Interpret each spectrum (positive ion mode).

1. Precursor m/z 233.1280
**Tall** 233.128 [C13H17N2O2+ precursor] 215.118 [C13H15N2O+ (loss of H2O)]
**Short** 187.123 [C12H15N2+ (loss of CH2O2)] 135.091 [C8H11N2+ (loss of C5H6O2)]
Result: The ion is C13H17N2O2+. Observed at 2.4 min.

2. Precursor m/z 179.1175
**Tall** 179.118 [C10H15N2O+ precursor]
**Medium** 161.107 [C10H13N2+ (loss of H2O)] 136.099 [C8H12N2+•]
**Short** 161.096 161.079 161.060 151.075 137.071 [C7H9N2O+ (loss of C3H6)] 137.059 135.091 [C8H11N2+ (loss of C2H4O)] 133.064 [C9H9O+ (loss of CH6N2)] 122.084 109.076 [C6H9N2+ (loss of C4H6O)]
Result: The ion is C10H15N2O+. Observed at 2.4 min.

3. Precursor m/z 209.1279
**Tall** 209.128 [C11H17N2O2+ precursor] 191.118 [C11H15N2O+ (loss of H2O)] 164.107 [C10H14NO+ (loss of CH3NO)] 163.123 [C10H15N2+ (loss of CH2O2)]
**Medium** 191.070 163.075 [C10H11O2+ (loss of CH6N2)]
**Short** 191.089 181.133 [C10H17N2O+ (loss of CO)] 181.072 163.039 151.075 [C9H11O2+ (loss of C2H6N2)] 149.060 [C9H9O2+ (loss of C2H8N2)] 137.107 [C8H13N2+ (loss of C3H4O2)] 135.080 [C9H11O+ (loss of C2H6N2O)] 124.076 [C7H10NO+ (loss of C4H7NO)] 121.065 [C8H9O+ (loss of C3H8N2O)] 95.049 [C6H7O+ (loss of C5H10N2O)] 81.034 [C5H5O+ (loss of C6H12N2O)]
Result: The ion is C11H17N2O2+. Observed at 2.4 min.

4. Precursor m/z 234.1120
**Tall** 234.112 [C13H16NO3+ precursor] 163.039 [C9H7O3+ (loss of C4H9N)]
**Short** 149.107 145.028 [C9H5O2+ (loss of C4H11NO)] 98.060 [C5H8NO+ (loss of C8H8O2)]
Result: The ion is C13H16NO3+. Observed at 2.4 min.

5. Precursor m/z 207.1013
**Tall** 207.100 [C12H15O3+ precursor] 189.090 [C12H13O2+ (loss of H2O)] 161.096 [C11H13O+ (loss of CH2O2)]
**Medium** 127.075 [C7H11O2+ (loss of C5H4O)]
**Short** 189.055 161.060 [C10H9O2+ (loss of C2H6O)] 151.075 [C9H11O2+ (loss of C3H4O)] 147.080 [C10H11O+ (loss of C2H4O2)] 141.054 [C7H9O3+ (loss of C5H6)] 137.059 [C8H9O2+ (loss of C4H6O)] 133.101 [C10H13+ (loss of C2H2O3)] 123.080 [C8H11O+ (loss of C4H4O2)] 119.085 [C9H11+ (loss of C3H4O3)] 109.065 [C7H9O+ (loss of C5H6O2)] 105.070 [C8H9+ (loss of C4H6O3)] 95.013 [C5H3O2+ (loss of C7H12O)] 91.054 [C7H7+ (loss of C5H8O3)] 81.070 [C6H9+ (loss of C6H6O3)]
Result: The ion is C12H15O3+. Observed at 2.4 min.

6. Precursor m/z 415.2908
**Tall** 86.096 [C5H12N+]
**Medium** 245.186 [C12H25N2O3+ (loss of C8H14N2O2)] 171.112 [C8H15N2O2+] 143.118 [C7H15N2O+]
**Short** 397.181 284.196 [C14H26N3O3+ (loss of C6H13NO2)] 239.175 [C13H23N2O2+ (loss of C7H16N2O3)] 199.180 [C11H23N2O+] 185.128 [C9H17N2O2+] 167.034 [C8H7O4+] 157.133 [C8H17N2O+] 137.059 [C8H9O2+] 132.101 [C6H14NO2+] 120.081 [C8H10N+] 116.071 [C5H10NO2+] 81.034 [C5H5O+]
Result: C20H39N4O5+; most likely C20H38N4O5 as [M+H]+. No structure assigned. Observed at 2.4 min.

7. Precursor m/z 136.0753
**Tall** 136.075 [C8H10NO+ precursor]
**Short** 126.055 119.049 [C8H7O+ (loss of NH3)] 118.065 [C8H8N+ (loss of H2O)] 108.081 [C7H10N+ (loss of CO)] 108.052 108.044 [C6H6NO+ (loss of C2H4)] 94.065 [C6H8N+ (loss of C2H2O)] 93.057 91.054 [C7H7+ (loss of CH3NO)] 80.049 [C5H6N+ (loss of C3H4O)]
Result: The ion is C8H10NO+. Observed at 2.5 min.

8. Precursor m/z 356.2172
**Tall** 132.102 [C6H14NO2+] 86.096 [C5H12N+]
**Medium** 197.128 [C10H17N2O2+ (loss of C7H13NO3)] 129.066 [C5H9N2O2+]
**Short** 84.044 [C4H6NO+]
Result: The ion is C17H30N3O5+. Observed at 2.5 min.

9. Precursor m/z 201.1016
**Tall** 201.102 [C12H13N2O+ precursor] 123.055 [C6H7N2O+ (loss of C6H6)]
**Medium** 95.060 [C5H7N2+ (loss of C7H6O)]
Result: C12H13N2O+; most likely C12H12N2O as [M+H]+. No structure assigned. Observed at 2.6 min.
Candidates for C12H12N2O [M+H]+, with the chance of each: 3-benzyl-5-methyl-1H-pyrazin-2-one, Cc1c[nH]c(=O)c(Cc2ccccc2)n1, p=0.19 | Cc1cnc(Cc2ccccc2)c(=O)[nH]1 (in silico), p=0.04 | none of these, p=0.77

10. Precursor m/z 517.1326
**Tall** 163.039 [C9H7O3+]
**Short** 145.028 [C9H5O2+] 135.044 [C8H7O2+]
Result: Isochlorogenic acid A, O=C(C=Cc1ccc(O)c(O)c1)OC1CC(O)(C(=O)O)CC(OC(=O)C=Cc2ccc(O)c(O)c2)C1O or a close isomer (C25H24O12, [M+H]+). Likely class: Organooxygen compounds. Observed at 2.6 min.
Candidates for C25H24O12 [M+H]+, with the chance of each: Isochlorogenic acid A, O=C(C=Cc1ccc(O)c(O)c1)OC1CC(O)(C(=O)O)CC(OC(=O)C=Cc2ccc(O)c(O)c2)C1O, p=0.42 | 3,4-di-O-caffeoylquinic acid, O=C(C=Cc1ccc(O)c(O)c1)OC1CC(O)(C(=O)O)CC(O)C1OC(=O)C=Cc1ccc(O)c(O)c1, p=0.17 | Cynarin, O=C(C=Cc1ccc(O)c(O)c1)OC1CC(OC(=O)C=Cc2ccc(O)c(O)c2)(C(=O)O)CC(O)C1O, p=0.13 | 1,4-Dicaffeoylquinic acid, O=C(C=Cc1ccc(O)c(O)c1)OC1C(O)CC(OC(=O)C=Cc2ccc(O)c(O)c2)(C(=O)O)CC1O, p=0.06 | none of these, p=0.22

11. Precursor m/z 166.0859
**Tall** 166.086 [C9H12NO2+ precursor] 148.075 [C9H10NO+ (loss of H2O)]
**Medium** 133.052 [C8H7NO+•]
**Short** 120.081 [C8H10N+ (loss of CH2O2)]
Result: The ion is C9H12NO2+. Observed at 2.6 min.

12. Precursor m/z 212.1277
**Tall** 166.122 [C10H16NO+ (loss of CH2O2)]
**Short** 212.127 [C11H18NO3+ precursor] 138.128 [C9H16N+ (loss of C2H2O3)]
Result: C11H18NO3+; most likely C11H17NO3 as [M+H]+. No structure assigned. Observed at 2.7 min.

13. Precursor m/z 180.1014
**Tall** 180.102 [C10H14NO2+ precursor]
**Medium** 162.091 [C10H12NO+ (loss of H2O)]
**Short** 162.037 152.107 [C9H14NO+ (loss of CO)] 152.070 [C8H10NO2+ (loss of C2H4)] 147.068 [C9H9NO+•] 138.091 [C8H12NO+ (loss of C2H2O)] 138.055 [C7H8NO2+ (loss of C3H6)] 134.096 [C9H12N+ (loss of CH2O2)] 134.060 [C8H8NO+ (loss of C2H6O)] 133.052 [C8H7NO+•] 126.055 [C6H8NO2+ (loss of C4H6)] 112.075 [C6H10NO+ (loss of C4H4O)] 108.044 [C6H6NO+ (loss of C4H8O)] 98.060 [C5H8NO+ (loss of C5H6O)] 95.049 [C6H7O+ (loss of C4H7NO)]
Result: C10H14NO2+; most likely C10H13NO2 as [M+H]+. No structure assigned. Observed at 2.7 min.

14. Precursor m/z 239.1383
**Tall** 239.138 [C12H19N2O3+ precursor] 195.149 [C11H19N2O+ (loss of CO2)] 125.071 [C6H9N2O+ (loss of C6H10O2)]
**Medium** 221.130 194.117 [C11H16NO2+ (loss of CH3NO)] 193.135 166.110 [C9H14N2O+•]
**Short** 221.164 211.082 196.133 [C11H18NO2+ (loss of HNCO)] 183.091 167.118 [C9H15N2O+ (loss of C3H4O2)] 165.139 [C10H17N2+ (loss of C2H2O3)] 165.102 [C9H13N2O+ (loss of C3H6O2)] 151.086 [C8H11N2O+ (loss of C4H8O2)] 150.127 [C10H16N+ (loss of C2H3NO3)] 126.055 [C6H8NO2+ (loss of C6H11NO)] 108.044 [C6H6NO+ (loss of C6H13NO2)]
Result: C12H19N2O3+; most likely C12H18N2O3 as [M+H]+. No structure assigned. Observed at 2.7 min.
Candidates for C12H18N2O3 [M+H]+, with the chance of each: Secobarbital, C=CCC1(C(C)CCC)C(O)=NC(=O)N=C1O, p=0.30 | CCC(C)C(NC(=O)c1ccn(C)c1)C(=O)O, p=0.04 | none of these, p=0.66

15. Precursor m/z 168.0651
**Tall** 168.065 [C8H10NO3+ precursor]
**Medium** 150.055 [C8H8NO2+ (loss of H2O)]
**Short** 150.090 140.107 140.070 [C7H10NO2+ (loss of CO)] 126.055 [C6H8NO2+ (loss of C2H2O)] 122.096 122.060 [C7H8NO+ (loss of CH2O2)] 112.075 [C6H10NO+ (loss of C2O2)] 100.075 94.065 [C6H8N+ (loss of C2H2O3)] 84.081 [C5H10N+ (loss of C3O3)] 81.033 [C5H5O+ (loss of C3H5NO2)]
Result: C8H10NO3+; most likely C8H9NO3 as [M+H]+. No structure assigned. Observed at 2.8 min.

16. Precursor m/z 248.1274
**Tall** 248.127 [C14H18NO3+ precursor] 177.054 [C10H9O3+ (loss of C4H9N)]
**Medium** 145.028 [C9H5O2+ (loss of C5H13NO)]
**Short** 163.039 [C9H7O3+ (loss of C5H11N)] 98.060 [C5H8NO+ (loss of C9H10O2)] 86.096 [C5H12N+ (loss of C9H6O3)]
Result: The ion is C14H18NO3+. Observed at 2.8 min.

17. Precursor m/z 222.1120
**Tall** 194.117 [C11H16NO2+ (loss of CO)] 138.055 [C7H8NO2+ (loss of C5H8O)]
**Medium** 222.112 [C12H16NO3+ precursor] 148.112 [C10H14N+ (loss of C2H2O3)] 110.060 [C6H8NO+ (loss of C6H8O2)] 94.065 [C6H8N+ (loss of C6H8O3)] 82.065 [C5H8N+ (loss of C7H8O3)]
**Short** 204.101 [C12H14NO2+ (loss of H2O)] 176.106 [C11H14NO+ (loss of CH2O2)] 162.091 [C10H12NO+ (loss of C2H4O2)] 113.059 [C6H9O2+ (loss of C6H7NO)] 95.049 [C6H7O+ (loss of C6H9NO2)]
Result: C12H16NO3+; most likely C12H15NO3 as [M+H]+. No structure assigned. Observed at 2.8 min.
Candidates for C12H15NO3 [M+H]+, with the chance of each: CCC(C)C1C(=O)OCc2ccc(C=O)n21, p=0.42 | Cc1ccc(C=O)n1C1C(=O)OC(C)C1C (in silico), p=0.03 | none of these, p=0.55

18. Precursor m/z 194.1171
**Tall** 194.117 [C11H16NO2+ precursor]
**Medium** 148.112 [C10H14N+ (loss of CH2O2)] 138.055 [C7H8NO2+ (loss of C4H8)]
**Short** 176.106 [C11H14NO+ (loss of H2O)] 176.071 166.122 [C10H16NO+ (loss of CO)] 166.086 [C9H12NO2+ (loss of C2H4)] 148.084 136.075 [C8H10NO+ (loss of C3H6O)] 135.044 [C8H7O2+ (loss of C3H9N)] 126.055 [C6H8NO2+ (loss of C5H8)] 120.081 [C8H10N+ (loss of C3H6O2)] 113.060 [C6H9O2+ (loss of C5H7N)] 110.060 [C6H8NO+ (loss of C5H8O)] 109.028 [C6H5O2+ (loss of C5H11N)] 98.060 [C5H8NO+ (loss of C6H8O)] 94.065 [C6H8N+ (loss of C5H8O2)] 82.065 [C5H8N+ (loss of C6H8O2)]
Result: The ion is C11H16NO2+. May be an in-source fragment. Possibly an in-source product of scan 14. Observed at 2.8 min.

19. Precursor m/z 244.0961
**Tall** 244.096 [C14H14NO3+ precursor] 138.055 [C7H8NO2+ (loss of C7H6O)] 107.049 [C7H7O+ (loss of C7H7NO2)]
**Medium** 226.086 [C14H12NO2+ (loss of H2O)]
**Short** 201.078 174.091 [C11H12NO+ (loss of C3H2O2)] 120.044 [C7H6NO+ (loss of C7H8O2)]
Result: C14H14NO3+; most likely C14H13NO3 as [M+H]+. No structure assigned. Observed at 2.8 min.

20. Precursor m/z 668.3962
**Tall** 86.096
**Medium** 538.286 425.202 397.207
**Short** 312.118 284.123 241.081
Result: Not annotated. Observed at 2.9 min.

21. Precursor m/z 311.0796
**Tall** 311.079 [C12H15N4O4S+ precursor] 156.076 [C6H10N3O2+ (piece *Nc1cc(OC)nc(OC)n1)] 156.011 [C6H6NO2S+ (piece *S(=O)(=O)c1ccc(N)cc1)]
**Medium** 245.103 [C12H13N4O2+ (loss of H2O2S)] 108.044 [C6H6NO+]
**Short** 230.079 218.023 [C6H8N3O4S+ (piece *S(=O)(=O)Nc1cc(OC)nc(OC)n1)] 173.058 155.069 154.061 [C6H8N3O2+ (piece *Nc1cc(OC)nc(OC)n1)] 152.070 127.050 [C5H7N2O2+ (loss of C7H8N2O2S)] 110.060 [C6H8NO+] 92.049 [C6H6N+ (piece *c1ccc(N)cc1)]
Result: [M+H]+ of Sulfadimethoxine (C12H14N4O4S); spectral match. c1cc(N)ccc1S(=O)(=O)Nc1cc(OC)nc(OC)n1. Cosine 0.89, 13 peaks. Observed at 2.9 min.

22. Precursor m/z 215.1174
**Tall** 215.117 [C13H15N2O+ precursor] 111.055 [C5H7N2O+ (loss of C8H8)]
**Medium** 137.071 [C7H9N2O+ (loss of C6H6)] 105.070 [C8H9+ (loss of C5H6N2O)]
**Short** 121.076 [C7H9N2+ (loss of C6H6O)] 109.076 [C6H9N2+ (loss of C7H6O)]
Result: The ion is C13H15N2O+. Observed at 2.9 min.

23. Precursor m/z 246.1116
**Tall** 246.112 [C14H16NO3+ precursor] 200.106 [C13H14NO+ (loss of CH2O2)]
**Medium** 228.101 [C14H14NO2+ (loss of H2O)] 204.101 [C12H14NO2+ (loss of C2H2O)] 172.112 [C12H14N+ (loss of C2H2O3)] 131.049 [C9H7O+ (loss of C5H9NO2)] 86.096
**Short** 231.108 218.117 [C13H16NO2+ (loss of CO)] 218.082 [C12H12NO3+ (loss of C2H4)] 216.084 200.070 [C12H10NO2+ (loss of C2H6O)] 186.091 [C12H12NO+ (loss of C2H4O2)] 176.070 [C10H10NO2+ (loss of C4H6O)] 122.079 121.076 91.054 [C7H7+ (loss of C7H9NO3)] 81.033 [C5H5O+ (loss of C9H11NO2)]
Result: The ion is C14H16NO3+. Observed at 2.9 min.

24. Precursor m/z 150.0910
**Tall** 150.091 [C9H12NO+ precursor] 132.080 [C9H10N+ (loss of H2O)]
**Medium** 108.081 [C7H10N+ (loss of C2H2O)]
**Short** 122.096 [C8H12N+ (loss of CO)] 122.060 [C7H8NO+ (loss of C2H4)] 117.057 108.044 [C6H6NO+ (loss of C3H6)] 105.070 [C8H9+ (loss of CH3NO)] 96.044 [C5H6NO+ (loss of C4H6)] 94.065 [C6H8N+ (loss of C3H4O)] 80.049 [C5H6N+ (loss of C4H6O)]
Result: The ion is C9H12NO+. Observed at 3.0 min.

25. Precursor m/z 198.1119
**Tall** 152.107 [C9H14NO+ (loss of CH2O2)] 114.055 [C5H8NO2+ (loss of C5H8O)] 86.060 [C4H8NO+ (loss of C6H8O2)]
**Medium** 198.112 [C10H16NO3+ precursor] 170.117 [C9H16NO2+ (loss of CO)] 142.050 [C6H8NO3+ (loss of C4H8)] 96.044 [C5H6NO+ (loss of C5H10O2)]
**Short** 134.096 [C9H12N+ (loss of CH2O2 + H2O)] 124.112 [C8H14N+ (loss of C2H2O3)] 113.059 [C6H9O2+ (loss of C4H7NO)] 112.075 [C6H10NO+ (loss of C4H6O2)] 110.060 [C6H8NO+ (loss of C4H8O2)] 87.044 [C4H7O2+ (loss of C6H9NO)] 86.096 [C5H12N+ (loss of C5H4O3)] 84.044 [C4H6NO+ (loss of C6H10O2)]
Result: The ion is C10H16NO3+. Observed at 3.1 min.

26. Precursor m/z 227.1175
**Tall** 227.118 [C14H15N2O+ precursor] 144.081 [C10H10N+ (loss of C4H5NO)]
**Medium** 86.096
**Short** 209.107 [C14H13N2+ (loss of H2O)] 199.180 182.154 182.096 [C13H12N+ (loss of CH3NO)] 181.142 154.159 141.048 125.079 124.075 [C7H10NO+ (loss of C7H5N)] 114.091 110.060 [C6H8NO+ (loss of C8H7N)]
Result: The ion is C14H15N2O+. Observed at 3.1 min.

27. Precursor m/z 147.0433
**Tall** 147.044 [C9H7O2+ precursor] 119.049 [C8H7O+ (loss of CO)]
**Medium** 91.054 [C7H7+ (loss of C2O2)]
Result: The ion is C9H7O2+. Observed at 3.1 min.

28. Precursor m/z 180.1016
**Tall** 180.102 [C10H14NO2+ precursor]
**Medium** 162.091 [C10H12NO+ (loss of H2O)] 138.055 [C7H8NO2+ (loss of C3H6)]
**Short** 147.068 [C9H9NO+•] 134.096 [C9H12N+ (loss of CH2O2)] 124.075 [C7H10NO+ (loss of C3H4O)] 124.039 [C6H6NO2+ (loss of C4H8)] 120.044 [C7H6NO+ (loss of C3H8O)]
Result: C10H14NO2+; most likely C10H13NO2 as [M+H]+. No structure assigned. Observed at 3.1 min.

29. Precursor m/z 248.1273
**Tall** 248.127 [C14H18NO3+ precursor] 138.091 [C8H12NO+ (loss of C6H6O2)]
**Medium** 230.117 [C14H16NO2+ (loss of H2O)] 206.117 [C12H16NO2+ (loss of C2H2O)] 83.049 [C5H7O+ (loss of C9H11NO2)]
**Short** 230.081 220.131 202.122 [C13H16NO+ (loss of CH2O2)] 202.085 [C12H12NO2+ (loss of C2H6O)] 188.106 [C12H14NO+ (loss of C2H4O2)] 174.091 [C11H12NO+ (loss of C3H6O2)] 147.044 [C9H7O2+ (loss of C5H11NO)] 120.080 [C8H10N+ (loss of C6H8O3)] 118.065 [C8H8N+ (loss of C6H10O3)] 108.044 [C6H6NO+ (loss of C8H12O2)] 96.081 [C6H10N+ (loss of C8H8O3)] 81.034 [C5H5O+ (loss of C9H13NO2)]
Result: C14H18NO3+; most likely C14H17NO3 as [M+H]+. No structure assigned. Observed at 3.2 min.

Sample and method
Instrument: Q Exactive
Study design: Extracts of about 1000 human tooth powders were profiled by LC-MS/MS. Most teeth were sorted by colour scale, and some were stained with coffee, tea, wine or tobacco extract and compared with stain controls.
Run details: method: C18 reverse phase, ESI positive, Q Exactive; run type: standard; extract: methanol-water (1:1); material: coffee stain extract
Project: phase2 1000 teeth
Accession: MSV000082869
